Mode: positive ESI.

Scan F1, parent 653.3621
pk 469.241 5 <C20H33N6O7+> / pk 279.098 10 <C13H15N2O5+> / pk 251.103 20 <C12H15N2O4+> / pk 245.133 10 / pk 244.129 100 <C10H18N3O4+>
pk 226.119 29 <C10H16N3O3+> / pk 201.088 8 <C8H13N2O4+> / pk 198.124 5 <C9H16N3O2+> / pk 147.077 23 <C5H11N2O3+> / pk 136.076 5 <C8H10NO+>
pk 130.050 6 <C5H8NO3+> / pk 115.087 17 <C5H11N2O+> / pk 72.081 5 <C4H10N+> / pk 70.065 52 <C4H8N+>
Likely formula C29H48N8O9 ([M+H]+, ion C29H49N8O9+). Class: Polypeptides. Estimated probability 0.97. Observed at 2.1 min.

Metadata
Sample origin: Homo sapiens
Acquired on: Q Exactive
Preparation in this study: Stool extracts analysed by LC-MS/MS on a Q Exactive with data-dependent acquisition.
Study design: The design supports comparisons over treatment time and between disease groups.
Run details: material: feces; clinical group: Crohn's disease; time: week 1
Title: Untargeted Metabolomics Samples UCSD
